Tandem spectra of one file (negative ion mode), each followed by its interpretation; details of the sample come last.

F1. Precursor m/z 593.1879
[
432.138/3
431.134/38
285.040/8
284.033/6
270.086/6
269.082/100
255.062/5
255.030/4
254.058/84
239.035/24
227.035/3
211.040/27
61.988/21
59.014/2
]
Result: Composition C28H33O14-; not identified further. Collision energy 27.5.
Annotated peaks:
  211.040 C13H7O3-
  254.058 C15H10O4-•
  269.082 C16H13O4-
  285.040 C15H9O6-

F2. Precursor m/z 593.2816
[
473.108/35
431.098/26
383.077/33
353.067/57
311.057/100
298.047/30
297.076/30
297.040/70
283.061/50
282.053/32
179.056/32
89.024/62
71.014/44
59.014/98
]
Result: Composition C27H45O14-; not identified further. Collision energy 27.5.
Annotated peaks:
  59.014 C2H3O2-
  71.014 C3H3O2-
  89.024 C3H5O3-
  179.056 C6H11O6-
  311.057 C17H11O6-

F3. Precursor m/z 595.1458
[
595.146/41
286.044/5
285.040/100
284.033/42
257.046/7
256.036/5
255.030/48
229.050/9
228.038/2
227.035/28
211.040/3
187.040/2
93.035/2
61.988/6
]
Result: C30H27O13-; most likely C30H28O13 as [M-H]-. No structure assigned. Collision energy 27.5.
Annotated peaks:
  227.035 C13H7O4-
  229.050 C13H9O4-
  257.046 C14H9O5-
  284.033 C15H8O6-•
  285.040 C15H9O6-
  595.146 C30H27O13- (precursor)

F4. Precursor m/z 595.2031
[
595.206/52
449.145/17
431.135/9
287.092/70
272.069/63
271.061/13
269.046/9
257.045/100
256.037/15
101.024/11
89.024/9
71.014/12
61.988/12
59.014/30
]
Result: Composition C28H35O14-; not identified further. Collision energy 27.5.
Annotated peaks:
  59.014 C2H3O2-
  71.014 C3H3O2-
  89.024 C3H5O3-
  101.024 C4H5O3-
  257.045 C14H9O5-
  269.046 C15H9O5-
  271.061 C15H11O5-
  272.069 C15H12O5-•
  287.092 C16H15O5-
  431.135 C22H23O9-
  449.145 C22H25O10-
  595.206 C28H35O14- (precursor)

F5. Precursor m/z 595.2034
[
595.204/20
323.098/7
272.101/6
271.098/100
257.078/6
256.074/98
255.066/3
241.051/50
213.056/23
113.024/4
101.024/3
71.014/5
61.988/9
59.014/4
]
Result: C28H35O14-; most likely C28H36O14 as [M-H]-. No structure assigned. Collision energy 27.5.
Annotated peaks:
  59.014 C2H3O2-
  71.014 C3H3O2-
  213.056 C13H9O3-
  241.051 C14H9O4-
  256.074 C15H12O4-•
  271.098 C16H15O4-
  595.204 C28H35O14- (precursor)

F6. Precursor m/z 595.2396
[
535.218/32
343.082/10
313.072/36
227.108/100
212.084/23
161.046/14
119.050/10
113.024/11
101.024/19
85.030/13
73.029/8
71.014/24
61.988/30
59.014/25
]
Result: Composition C29H39O13-; not identified further. Collision energy 27.5.
Annotated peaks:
  59.014 C2H3O2-
  71.014 C3H3O2-
  73.029 C3H5O2-
  85.030 C4H5O2-
  101.024 C4H5O3-
  113.024 C5H5O3-
  119.050 C8H7O-
  161.046 C6H9O5-
  212.084 C14H12O2-•
  227.108 C15H15O2-
  313.072 C17H13O6-

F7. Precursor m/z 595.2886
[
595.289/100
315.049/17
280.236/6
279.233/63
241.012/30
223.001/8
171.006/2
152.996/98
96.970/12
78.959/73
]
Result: lysophosphatidylinositol; LPI 18:2; C27H49O12P; [M-H]-. Collision energy 27.5.
Annotated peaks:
  78.959 O3P-
  96.970 H2O4P-
  152.996 C3H6O5P-
  241.012 C6H10O8P-
  279.233 C18H31O2-
  315.049 C9H16O10P-
  595.289 C27H48O12P- (precursor)

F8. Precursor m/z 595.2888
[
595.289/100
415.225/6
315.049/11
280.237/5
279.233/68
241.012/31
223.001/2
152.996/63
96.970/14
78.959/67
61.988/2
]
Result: Level 3: LPI 18:2 | C27H49O12P | [M-H]-. Collision energy 27.5.
Annotated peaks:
  78.959 O3P-
  96.970 H2O4P-
  152.996 C3H6O5P-
  241.012 C6H10O8P-
  279.233 C18H31O2-
  315.049 C9H16O10P-
  415.225 C21H36O6P-
  595.289 C27H48O12P- (precursor)

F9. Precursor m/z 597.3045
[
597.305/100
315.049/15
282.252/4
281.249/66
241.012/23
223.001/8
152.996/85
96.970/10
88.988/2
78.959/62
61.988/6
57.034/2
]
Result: Lipid: LPI 18:1 (C27H51O12P, [M-H]-). Collision energy 27.5.
Annotated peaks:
  78.959 O3P-
  96.970 H2O4P-
  152.996 C3H6O5P-
  223.001 C6H8O7P-
  241.012 C6H10O8P-
  281.249 C18H33O2-
  315.049 C9H16O10P-
  597.305 C27H50O12P- (precursor)

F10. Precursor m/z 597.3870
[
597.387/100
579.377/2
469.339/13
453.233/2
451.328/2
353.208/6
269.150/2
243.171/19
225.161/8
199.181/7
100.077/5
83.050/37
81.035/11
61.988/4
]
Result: Composition C30H53N4O8-; not identified further. Likely class: Fatty Acyls. Collision energy 27.5.
Annotated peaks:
  81.035 C5H5O-
  83.050 C5H7O-
  100.077 C5H10NO-
  199.181 C11H23N2O-
  225.161 C12H21N2O2-
  353.208 C18H29N2O5-
  451.328 C23H47O8-
  579.377 C30H51N4O7- (loss of H2O)
  597.387 C30H53N4O8- (precursor)

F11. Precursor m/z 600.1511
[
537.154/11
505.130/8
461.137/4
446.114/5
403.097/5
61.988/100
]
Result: The ion is best explained as C25H23FN7O10-. Collision energy 27.5.
Annotated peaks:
  446.114 C19H17FN5O7-
  461.137 C22H22FN2O8-
  505.130 C24H18FN6O6- (loss of CH5NO4)

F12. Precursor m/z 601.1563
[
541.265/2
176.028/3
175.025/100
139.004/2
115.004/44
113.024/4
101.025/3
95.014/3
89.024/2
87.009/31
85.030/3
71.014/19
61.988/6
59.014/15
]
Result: Tentative composition C29H29O14-. Collision energy 27.5.
Annotated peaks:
  59.014 C2H3O2-
  71.014 C3H3O2-
  87.009 C3H3O3-
  115.004 C4H3O4-
  175.025 C6H7O6-

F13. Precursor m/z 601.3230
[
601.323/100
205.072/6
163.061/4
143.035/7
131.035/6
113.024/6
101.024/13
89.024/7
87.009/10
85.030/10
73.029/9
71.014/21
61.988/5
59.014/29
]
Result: Tentative composition C30H49O12-. Collision energy 27.5.
Annotated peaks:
  59.014 C2H3O2-
  71.014 C3H3O2-
  73.029 C3H5O2-
  85.030 C4H5O2-
  87.009 C3H3O3-
  89.024 C3H5O3-
  101.024 C4H5O3-
  113.024 C5H5O3-
  131.035 C5H7O4-
  143.035 C6H7O4-
  163.061 C6H11O5-
  205.072 C8H13O6-
  601.323 C30H49O12- (precursor)

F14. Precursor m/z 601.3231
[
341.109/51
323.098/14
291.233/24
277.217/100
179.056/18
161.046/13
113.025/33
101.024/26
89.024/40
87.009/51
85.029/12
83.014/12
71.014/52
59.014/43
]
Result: C30H49O12-; most likely C30H50O12 as [M-H]-. No structure assigned. Collision energy 27.5.
Annotated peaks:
  59.014 C2H3O2-
  71.014 C3H3O2-
  83.014 C4H3O2-
  85.029 C4H5O2-
  87.009 C3H3O3-
  89.024 C3H5O3-
  101.024 C4H5O3-
  113.025 C5H5O3-
  161.046 C6H9O5-
  179.056 C6H11O6-
  277.217 C18H29O2-
  291.233 C19H31O2-
Chance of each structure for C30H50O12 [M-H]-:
  CCC=CCC=CCC=CCCCCCCCC(=O)OCC1OC(OC2(CO)OC(CO)C(O)C2O)C(O)C(O)C1O 0.11
  CCC=CCC=CCC=CCCCCCCCC(=O)OCC1OC(CO)(OC2OC(CO)C(O)C(O)C2O)C(O)C1O 0.04
  something else 0.85

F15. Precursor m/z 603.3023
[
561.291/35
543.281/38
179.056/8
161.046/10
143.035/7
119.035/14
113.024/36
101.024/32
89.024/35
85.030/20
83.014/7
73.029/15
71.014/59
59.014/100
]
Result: Composition C29H47O13-; not identified further. Collision energy 27.5.
Annotated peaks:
  59.014 C2H3O2-
  71.014 C3H3O2-
  73.029 C3H5O2-
  83.014 C4H3O2-
  85.030 C4H5O2-
  89.024 C3H5O3-
  101.024 C4H5O3-
  113.024 C5H5O3-
  119.035 C4H7O4-
  143.035 C6H7O4-
  161.046 C6H9O5-
  179.056 C6H11O6-
  543.281 C27H43O11- (loss of C2H4O2)
  561.291 C27H45O12- (loss of C2H2O)

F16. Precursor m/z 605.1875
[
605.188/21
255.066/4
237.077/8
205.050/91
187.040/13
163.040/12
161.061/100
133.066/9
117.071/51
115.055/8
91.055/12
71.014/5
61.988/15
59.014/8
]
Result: Composition C29H33O14-; not identified further. Collision energy 27.5.
Annotated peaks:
  59.014 C2H3O2-
  71.014 C3H3O2-
  91.055 C7H7-
  115.055 C9H7-
  117.071 C9H9-
  133.066 C9H9O-
  161.061 C10H9O2-
  163.040 C9H7O3-
  187.040 C11H7O3-
  205.050 C11H9O4-
  237.077 C12H13O5-
  255.066 C15H11O4-
  605.188 C29H33O14- (precursor)

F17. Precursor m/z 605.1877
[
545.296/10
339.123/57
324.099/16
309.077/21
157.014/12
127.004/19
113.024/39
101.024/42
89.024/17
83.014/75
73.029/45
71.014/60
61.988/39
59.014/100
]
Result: Composition C29H33O14-; not identified further. Collision energy 27.5.
Annotated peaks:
  59.014 C2H3O2-
  71.014 C3H3O2-
  73.029 C3H5O2-
  83.014 C4H3O2-
  89.024 C3H5O3-
  101.024 C4H5O3-
  113.024 C5H5O3-
  127.004 C5H3O4-
  157.014 C6H5O5-
  309.077 C18H13O5-

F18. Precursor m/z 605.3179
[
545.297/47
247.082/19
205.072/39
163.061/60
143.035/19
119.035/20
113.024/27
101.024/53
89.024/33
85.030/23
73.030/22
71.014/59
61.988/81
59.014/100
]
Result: Composition C29H49O13-; not identified further. Collision energy 27.5.
Annotated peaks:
  59.014 C2H3O2-
  71.014 C3H3O2-
  73.030 C3H5O2-
  85.030 C4H5O2-
  89.024 C3H5O3-
  101.024 C4H5O3-
  113.024 C5H5O3-
  119.035 C4H7O4-
  143.035 C6H7O4-
  163.061 C6H11O5-
  205.072 C8H13O6-
  545.297 C27H45O11- (loss of C2H4O2)

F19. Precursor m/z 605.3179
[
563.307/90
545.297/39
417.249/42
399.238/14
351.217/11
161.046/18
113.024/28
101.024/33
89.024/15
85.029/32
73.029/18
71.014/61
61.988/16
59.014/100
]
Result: Composition C29H49O13-; not identified further. Collision energy 27.5.
Annotated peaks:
  59.014 C2H3O2-
  71.014 C3H3O2-
  73.029 C3H5O2-
  85.029 C4H5O2-
  89.024 C3H5O3-
  101.024 C4H5O3-
  113.024 C5H5O3-
  161.046 C6H9O5-
  545.297 C27H45O11- (loss of C2H4O2)

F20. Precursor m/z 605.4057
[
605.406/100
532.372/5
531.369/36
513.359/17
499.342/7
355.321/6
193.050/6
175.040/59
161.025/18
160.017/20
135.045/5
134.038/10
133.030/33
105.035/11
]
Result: Composition C35H57O8-; not identified further. Collision energy 27.5.
Annotated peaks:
  105.035 C7H5O-
  133.030 C8H5O2-
  134.038 C8H6O2-•
  135.045 C8H7O2-
  161.025 C9H5O3-
  175.040 C10H7O3-
  193.050 C10H9O4-
  513.359 C32H49O5- (loss of C3H8O3)
  531.369 C32H51O6- (loss of C3H6O2)
  605.406 C35H57O8- (precursor)

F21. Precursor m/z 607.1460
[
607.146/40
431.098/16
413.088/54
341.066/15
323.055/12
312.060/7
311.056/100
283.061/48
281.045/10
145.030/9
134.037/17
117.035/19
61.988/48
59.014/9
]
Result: Composition C31H27O13-; not identified further. Collision energy 27.5.
Annotated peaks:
  59.014 C2H3O2-
  117.035 C8H5O-
  134.037 C8H6O2-•
  145.030 C9H5O2-
  283.061 C16H11O5-
  311.056 C17H11O6-
  413.088 C21H17O9-
  607.146 C31H27O13- (precursor)

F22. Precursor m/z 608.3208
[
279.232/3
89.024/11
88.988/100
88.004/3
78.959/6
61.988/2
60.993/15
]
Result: Level 4: C28H51NO11P-. Collision energy 27.5.
Annotated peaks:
  60.993 CHO3-
  78.959 O3P-
  88.988 C2HO4-
  89.024 C3H5O3-

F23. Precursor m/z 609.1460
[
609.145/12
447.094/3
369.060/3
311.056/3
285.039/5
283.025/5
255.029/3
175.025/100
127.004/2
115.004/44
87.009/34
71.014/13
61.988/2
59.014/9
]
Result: C27H29O16-; most likely C27H30O16 as [M-H]-. No structure assigned. Collision energy 27.5.
Annotated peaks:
  59.014 C2H3O2-
  71.014 C3H3O2-
  87.009 C3H3O3-
  115.004 C4H3O4-
  175.025 C6H7O6-
  609.145 C27H29O16- (precursor)

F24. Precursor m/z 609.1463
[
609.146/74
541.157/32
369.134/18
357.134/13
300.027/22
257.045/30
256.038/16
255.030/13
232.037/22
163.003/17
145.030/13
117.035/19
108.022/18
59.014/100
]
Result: C27H29O16-; most likely C27H30O16 as [M-H]-. No structure assigned. Collision energy 27.5.
Annotated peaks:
  59.014 C2H3O2-
  108.022 C6H4O2-•
  117.035 C8H5O-
  145.030 C9H5O2-
  232.037 C12H8O5-•
  256.038 C14H8O5-•
  257.045 C14H9O5-
  300.027 C15H8O7-•
  609.146 C27H29O16- (precursor)

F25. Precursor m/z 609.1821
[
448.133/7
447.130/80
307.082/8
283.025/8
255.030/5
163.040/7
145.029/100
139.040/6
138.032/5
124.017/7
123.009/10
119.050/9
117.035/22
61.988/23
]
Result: Composition C28H33O15-; not identified further. Collision energy 27.5.
Annotated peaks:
  117.035 C8H5O-
  119.050 C8H7O-
  139.040 C7H7O3-
  145.029 C9H5O2-
  163.040 C9H7O3-
  307.082 C15H15O7-
  447.130 C22H23O10-

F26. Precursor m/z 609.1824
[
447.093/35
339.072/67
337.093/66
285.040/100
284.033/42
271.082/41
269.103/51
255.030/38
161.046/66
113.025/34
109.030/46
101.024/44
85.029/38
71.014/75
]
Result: Composition C28H33O15-; not identified further. Collision energy 27.5.
Annotated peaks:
  71.014 C3H3O2-
  85.029 C4H5O2-
  101.024 C4H5O3-
  109.030 C6H5O2-
  113.025 C5H5O3-
  161.046 C6H9O5-
  269.103 C13H17O6-
  271.082 C12H15O7-
  284.033 C15H8O6-•
  285.040 C15H9O6-
  337.093 C16H17O8-

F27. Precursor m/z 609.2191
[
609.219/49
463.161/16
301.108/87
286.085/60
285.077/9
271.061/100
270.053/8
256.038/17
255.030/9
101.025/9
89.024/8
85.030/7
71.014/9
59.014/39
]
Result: C29H37O14-; most likely C29H38O14 as [M-H]-. No structure assigned. Collision energy 27.5.
Annotated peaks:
  59.014 C2H3O2-
  71.014 C3H3O2-
  85.030 C4H5O2-
  89.024 C3H5O3-
  101.025 C4H5O3-
  256.038 C14H8O5-•
  271.061 C15H11O5-
  285.077 C16H13O5-
  286.085 C16H14O5-•
  301.108 C17H17O5-
  463.161 C23H27O10-
  609.219 C29H37O14- (precursor)

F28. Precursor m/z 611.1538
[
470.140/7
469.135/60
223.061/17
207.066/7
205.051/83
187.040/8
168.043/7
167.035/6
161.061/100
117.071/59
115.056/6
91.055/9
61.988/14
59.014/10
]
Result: Composition C28H32ClO13-; not identified further. Collision energy 27.5.
Annotated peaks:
  59.014 C2H3O2-
  91.055 C7H7-
  115.056 C9H7-
  117.071 C9H9-
  161.061 C10H9O2-
  167.035 C8H7O4-
  187.040 C11H7O3-
  205.051 C11H9O4-
  207.066 C11H11O4-
  223.061 C11H11O5-

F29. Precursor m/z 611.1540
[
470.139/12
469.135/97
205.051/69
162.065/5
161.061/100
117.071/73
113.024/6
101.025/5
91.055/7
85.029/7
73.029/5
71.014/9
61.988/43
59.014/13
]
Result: Composition C28H32ClO13-; not identified further. Collision energy 27.5.
Annotated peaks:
  59.014 C2H3O2-
  71.014 C3H3O2-
  73.029 C3H5O2-
  85.029 C4H5O2-
  91.055 C7H7-
  101.025 C4H5O3-
  113.024 C5H5O3-
  117.071 C9H9-
  161.061 C10H9O2-
  205.051 C11H9O4-
  469.135 C21H25O12-

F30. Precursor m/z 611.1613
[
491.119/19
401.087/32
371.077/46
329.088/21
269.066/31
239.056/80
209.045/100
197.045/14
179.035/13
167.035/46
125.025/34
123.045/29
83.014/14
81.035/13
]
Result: C27H31O16-; most likely C27H32O16 as [M-H]-. No structure assigned. Collision energy 27.5.
Annotated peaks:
  81.035 C5H5O-
  83.014 C4H3O2-
  123.045 C7H7O2-
  125.025 C6H5O3-
  167.035 C8H7O4-
  179.035 C9H7O4-
  197.045 C9H9O5-
  209.045 C10H9O5-
  239.056 C11H11O6-
  329.088 C14H17O9-
  491.119 C23H23O12-

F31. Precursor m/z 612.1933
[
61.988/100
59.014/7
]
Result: Level 4: C27H34NO15-. Collision energy 27.5.
Annotated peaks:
  59.014 C2H3O2-

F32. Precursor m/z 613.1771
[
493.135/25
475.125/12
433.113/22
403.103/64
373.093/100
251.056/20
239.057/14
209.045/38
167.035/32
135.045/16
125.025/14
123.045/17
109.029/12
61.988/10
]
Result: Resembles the [M-H]- spectrum of 1-[2,4,6-Trihydroxy-3,5-bis(beta-D-glucopyranosyl)phenyl]-3-phenyl-1-propanone (O=C(CCc1ccccc1)c1c(O)c(C2OC(CO)C(O)C(O)C2O)c(O)c(C2OC(CO)C(O)C(O)C2O)c1O, m/z 581.1876); the precursor differs by +O2. Formula C27H34O16, [M-H]-. Reads as two more oxygens. The link is tentative. Collision energy 27.5.
Annotated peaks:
  109.029 C6H5O2-
  123.045 C7H7O2-
  125.025 C6H5O3-
  135.045 C8H7O2-
  167.035 C8H7O4-
  209.045 C10H9O5-
  239.057 C11H11O6-
  373.093 C19H17O8-
  403.103 C20H19O9-
  475.125 C23H23O11-
  493.135 C23H25O12-

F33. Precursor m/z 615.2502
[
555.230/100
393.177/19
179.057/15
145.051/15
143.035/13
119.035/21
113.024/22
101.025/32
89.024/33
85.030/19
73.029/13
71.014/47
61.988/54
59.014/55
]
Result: Composition C25H43O17-; not identified further. Collision energy 27.5.
Annotated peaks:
  59.014 C2H3O2-
  71.014 C3H3O2-
  73.029 C3H5O2-
  85.030 C4H5O2-
  89.024 C3H5O3-
  101.025 C4H5O3-
  113.024 C5H5O3-
  119.035 C4H7O4-
  143.035 C6H7O4-
  145.051 C6H9O4-
  179.057 C6H11O6-
  393.177 C17H29O10-
  555.230 C23H39O15- (loss of C2H4O2)

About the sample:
Study organism: Arundina graminifolia
Acquired on: Q Exactive
Data set: Reference metabolome of Arundina graminifolia, several tissues, redundant spectra removed
